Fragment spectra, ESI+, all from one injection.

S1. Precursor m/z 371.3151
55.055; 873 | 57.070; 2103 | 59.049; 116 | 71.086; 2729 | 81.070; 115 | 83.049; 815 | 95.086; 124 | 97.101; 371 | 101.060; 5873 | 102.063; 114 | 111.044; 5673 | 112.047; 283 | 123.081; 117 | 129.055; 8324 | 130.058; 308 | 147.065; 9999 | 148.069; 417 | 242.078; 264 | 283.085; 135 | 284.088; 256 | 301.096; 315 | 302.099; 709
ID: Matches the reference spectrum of Di(2-ethylhexyl) adipate. Formula C22H42O4, ion [M+H]+, structure CCCCC(CC)COC(=O)CCCCC(=O)OCC(CC)CCCC. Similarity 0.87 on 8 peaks. RT = 121 s.
Fragment ions: 147.065 C6H11O4+ | 129.055 C6H9O3+ | 111.044 C6H7O2+ | 101.060 C5H9O2+ | 83.049 C5H7O+ | 71.086 C5H11+ | 57.070 C4H9+ | 55.055 C4H7+

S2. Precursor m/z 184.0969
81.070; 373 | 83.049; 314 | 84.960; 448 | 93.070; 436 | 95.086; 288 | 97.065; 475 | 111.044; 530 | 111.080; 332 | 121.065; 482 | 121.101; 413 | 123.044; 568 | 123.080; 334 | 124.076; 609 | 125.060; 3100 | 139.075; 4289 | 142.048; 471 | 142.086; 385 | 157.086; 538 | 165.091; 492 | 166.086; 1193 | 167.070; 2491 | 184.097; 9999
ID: Ion C9H14NO3+, likely [M+H]+ of C9H13NO3; structure open. (p = 0.93). RT = 122 s.
Fragment ions: 184.097 C9H14NO3+ precursor | 167.070 C9H11O3+ | 166.086 C9H12NO2+ | 157.086 C8H13O3+ | 142.086 C7H12NO2+ | 139.075 C8H11O2+ | 125.060 C7H9O2+ | 124.076 C7H10NO+ | 123.080 C8H11O+ | 123.044 C7H7O2+ | 121.065 C8H9O+ | 111.080 C7H11O+ | 111.044 C6H7O2+ | 97.065 C6H9O+ | 95.086 C7H11+ | 93.070 C7H9+ | 83.049 C5H7O+ | 81.070 C6H9+
Ranked candidates for C9H13NO3 [M+H]+: 20% 3-Aipta, CC(=O)C1=C(O)C(C(C)C)NC1=O | 80% not listed

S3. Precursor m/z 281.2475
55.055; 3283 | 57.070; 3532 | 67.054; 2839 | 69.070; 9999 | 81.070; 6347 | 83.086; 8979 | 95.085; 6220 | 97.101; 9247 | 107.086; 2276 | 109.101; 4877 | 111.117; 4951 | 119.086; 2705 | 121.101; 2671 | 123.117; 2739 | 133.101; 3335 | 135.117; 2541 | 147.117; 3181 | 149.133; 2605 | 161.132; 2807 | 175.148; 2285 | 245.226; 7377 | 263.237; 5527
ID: The ion is C18H33O2+. Class: Fatty Acyls. (p = 1.00). RT = 123 s.
Fragment ions: 263.237 C18H31O+ | 245.226 C18H29+ | 149.133 C11H17+ | 123.117 C9H15+ | 119.086 C9H11+ | 111.117 C8H15+ | 109.101 C8H13+ | 107.086 C8H11+ | 97.101 C7H13+ | 95.085 C7H11+ | 83.086 C6H11+ | 81.070 C6H9+ | 69.070 C5H9+ | 67.054 C5H7+ | 57.070 C4H9+ | 55.055 C4H7+

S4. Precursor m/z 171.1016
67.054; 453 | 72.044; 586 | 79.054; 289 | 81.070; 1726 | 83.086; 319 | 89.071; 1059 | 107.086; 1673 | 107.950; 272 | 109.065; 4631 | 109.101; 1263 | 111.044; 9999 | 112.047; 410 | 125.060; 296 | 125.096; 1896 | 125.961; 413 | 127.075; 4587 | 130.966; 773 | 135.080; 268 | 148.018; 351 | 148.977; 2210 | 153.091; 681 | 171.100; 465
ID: The ion is C9H15O3+. (p = 1.00). RT = 123 s.
Fragment ions: 171.100 C9H15O3+ precursor | 153.091 C9H13O2+ | 127.075 C7H11O2+ | 125.096 C8H13O+ | 111.044 C6H7O2+ | 109.101 C8H13+ | 109.065 C7H9O+ | 107.086 C8H11+ | 81.070 C6H9+ | 67.054 C5H7+

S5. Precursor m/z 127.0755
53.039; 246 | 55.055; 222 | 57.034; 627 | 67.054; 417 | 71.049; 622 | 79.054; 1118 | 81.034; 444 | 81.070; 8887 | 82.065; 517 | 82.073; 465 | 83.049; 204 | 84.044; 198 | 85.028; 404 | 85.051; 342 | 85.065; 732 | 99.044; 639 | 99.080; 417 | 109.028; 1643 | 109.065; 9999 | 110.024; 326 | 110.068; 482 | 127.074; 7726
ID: The ion is C7H11O2+. (p = 1.00) Co-elutes with S4, which gives this ion as a fragment: possibly formed in the source. RT = 124 s.
Fragment ions: 127.074 C7H11O2+ precursor | 109.065 C7H9O+ | 99.080 C6H11O+ | 99.044 C5H7O2+ | 85.065 C5H9O+ | 85.028 C4H5O2+ | 81.070 C6H9+ | 81.034 C5H5O+ | 79.054 C6H7+ | 71.049 C4H7O+ | 67.054 C5H7+ | 57.034 C3H5O+

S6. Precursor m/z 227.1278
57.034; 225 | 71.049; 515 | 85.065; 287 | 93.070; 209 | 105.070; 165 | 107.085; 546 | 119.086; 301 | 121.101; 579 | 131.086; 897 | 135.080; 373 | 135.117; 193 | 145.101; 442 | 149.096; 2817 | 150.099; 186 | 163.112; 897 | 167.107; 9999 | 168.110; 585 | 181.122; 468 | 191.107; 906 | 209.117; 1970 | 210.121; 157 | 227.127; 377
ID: The ion is C12H19O4+. (p = 1.00). RT = 127 s.
Fragment ions: 227.127 C12H19O4+ precursor | 209.117 C12H17O3+ | 191.107 C12H15O2+ | 181.122 C11H17O2+ | 167.107 C10H15O2+ | 163.112 C11H15O+ | 149.096 C10H13O+ | 145.101 C11H13+ | 131.086 C10H11+ | 107.085 C8H11+ | 71.049 C4H7O+

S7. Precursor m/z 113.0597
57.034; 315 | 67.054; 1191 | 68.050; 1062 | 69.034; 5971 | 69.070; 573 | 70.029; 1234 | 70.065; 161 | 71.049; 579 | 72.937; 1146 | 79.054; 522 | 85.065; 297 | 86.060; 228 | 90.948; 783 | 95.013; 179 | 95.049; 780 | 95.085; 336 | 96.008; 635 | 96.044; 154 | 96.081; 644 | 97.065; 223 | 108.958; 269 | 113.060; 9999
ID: The ion is C6H9O2+. (p = 1.00). RT = 127 s.
Fragment ions: 113.060 C6H9O2+ precursor | 95.049 C6H7O+ | 85.065 C5H9O+ | 71.049 C4H7O+ | 69.070 C5H9+ | 69.034 C4H5O+ | 67.054 C5H7+ | 57.034 C3H5O+
Ranked candidates for C6H10O3 [M+H-H2O]+: 14% (Hydroxyethyl)methacrylate, C=C(C)C(=O)OCCO | 86% not listed

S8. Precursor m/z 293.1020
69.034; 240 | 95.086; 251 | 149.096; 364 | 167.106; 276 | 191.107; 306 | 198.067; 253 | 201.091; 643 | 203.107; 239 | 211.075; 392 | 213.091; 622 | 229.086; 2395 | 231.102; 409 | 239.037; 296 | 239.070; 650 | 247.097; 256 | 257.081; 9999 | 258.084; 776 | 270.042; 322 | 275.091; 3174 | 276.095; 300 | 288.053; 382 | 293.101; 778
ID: Formula C15H16O6, ion [M+H]+. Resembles Altenuene (c12c(O)cc(OC)cc1C1=CC(O)C(O)CC1(C)OC2=O) but not peak for peak; possibly an isomer. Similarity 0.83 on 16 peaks. RT = 128 s.
Fragment ions: 293.101 C15H17O6+ precursor | 275.091 C15H15O5+ | 257.081 C15H13O4+ | 247.097 C14H15O4+ | 239.070 C15H11O3+ | 231.102 C14H15O3+ | 229.086 C14H13O3+ | 213.091 C14H13O2+ | 211.075 C14H11O2+ | 203.107 C13H15O2+ | 201.091 C13H13O2+ | 191.107 C12H15O2+

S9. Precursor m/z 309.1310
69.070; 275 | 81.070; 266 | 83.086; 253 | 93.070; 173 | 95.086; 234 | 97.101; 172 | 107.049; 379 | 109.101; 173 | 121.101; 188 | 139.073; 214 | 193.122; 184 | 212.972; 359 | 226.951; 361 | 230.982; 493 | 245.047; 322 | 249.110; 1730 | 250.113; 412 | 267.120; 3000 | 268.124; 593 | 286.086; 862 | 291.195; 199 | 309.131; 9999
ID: Ion C14H22NaO6+, likely [M+Na]+ of C14H22O6; structure open. (p = 0.92). RT = 128 s.
Fragment ions: 309.131 C14H22NaO6+ precursor | 267.120 C12H20NaO5+ | 249.110 C12H18NaO4+ | 193.122 C12H17O2+ | 139.073 C6H12NaO2+ | 109.101 C8H13+ | 107.049 C7H7O+ | 97.101 C7H13+ | 95.086 C7H11+ | 93.070 C7H9+ | 83.086 C6H11+ | 81.070 C6H9+ | 69.070 C5H9+

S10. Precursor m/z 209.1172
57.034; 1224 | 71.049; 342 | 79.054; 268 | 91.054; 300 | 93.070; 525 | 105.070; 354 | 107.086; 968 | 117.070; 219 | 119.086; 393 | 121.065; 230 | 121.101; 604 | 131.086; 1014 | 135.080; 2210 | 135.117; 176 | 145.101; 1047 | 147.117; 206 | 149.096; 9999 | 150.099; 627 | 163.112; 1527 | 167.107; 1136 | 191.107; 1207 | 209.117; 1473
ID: The ion is C12H17O3+. (p = 1.00). RT = 129 s.
Fragment ions: 209.117 C12H17O3+ precursor | 191.107 C12H15O2+ | 167.107 C10H15O2+ | 163.112 C11H15O+ | 149.096 C10H13O+ | 145.101 C11H13+ | 135.080 C9H11O+ | 131.086 C10H11+ | 107.086 C8H11+ | 93.070 C7H9+ | 57.034 C3H5O+

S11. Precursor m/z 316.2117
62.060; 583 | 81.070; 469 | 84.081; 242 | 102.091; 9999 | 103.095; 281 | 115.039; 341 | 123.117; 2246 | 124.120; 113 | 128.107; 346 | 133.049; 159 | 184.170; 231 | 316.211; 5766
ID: Ion C16H30NO5+, likely [M+H]+ of C16H29NO5; structure open. (p = 0.92). RT = 129 s.
Fragment ions: 316.211 C16H30NO5+ precursor | 123.117 C9H15+ | 102.091 C5H12NO+ | 81.070 C6H9+ | 62.060 C2H8NO+
Ranked candidates for C16H29NO5 [M+H]+: 11% COC(=O)CCC(=O)OCCN1C(C)(C)CC(O)CC1(C)C | 3% CC1(C)CC(OC(=O)CCCC(=O)O)CC(C)(C)N1CCO (in silico) | 3% COC(=O)CCC(=O)OC1CC(C)(C)N(CCO)C(C)(C)C1 (in silico) | 83% not listed

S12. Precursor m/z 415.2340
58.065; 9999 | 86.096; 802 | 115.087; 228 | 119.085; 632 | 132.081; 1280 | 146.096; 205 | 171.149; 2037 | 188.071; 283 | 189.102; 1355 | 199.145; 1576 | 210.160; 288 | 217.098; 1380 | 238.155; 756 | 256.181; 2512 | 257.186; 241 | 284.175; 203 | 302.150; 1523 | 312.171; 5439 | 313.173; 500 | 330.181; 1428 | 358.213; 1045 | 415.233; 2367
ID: C22H30N4O4, seen as [M+H]+. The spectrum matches Tentoxin, CC(C)CC1NC(=O)C(C)N(C)C(=O)CNC(=O)C(=Cc2ccccc2)N(C)C1=O (MSI level 2). Stereochemistry is not determined. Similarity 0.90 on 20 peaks. RT = 130 s.
Fragment ions: 415.233 C22H31N4O4+ precursor | 358.213 C20H28N3O3+ | 330.181 C18H24N3O3+ | 312.171 C18H22N3O2+ | 302.150 C16H20N3O3+ | 284.175 C17H22N3O+ | 256.181 C16H22N3+ | 238.155 C12H20N3O2+ | 217.098 C12H13N2O2+ | 210.160 C11H20N3O+ | 199.145 C10H19N2O2+ | 189.102 C11H13N2O+ | 188.071 C11H10NO2+ | 171.149 C9H19N2O+ | 146.096 C10H12N+ | 132.081 C9H10N+ | 115.087 C5H11N2O+ | 86.096 C5H12N+ | 58.065 C3H8N+

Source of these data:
Sample origin: Alternaria
Acquired on: Q Exactive
Study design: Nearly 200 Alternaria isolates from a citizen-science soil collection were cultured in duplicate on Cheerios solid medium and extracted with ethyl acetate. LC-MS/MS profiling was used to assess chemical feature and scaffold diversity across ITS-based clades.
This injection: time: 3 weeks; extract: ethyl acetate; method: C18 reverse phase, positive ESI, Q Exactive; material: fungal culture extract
Project: Chemical and Genetic Fungal Diversity
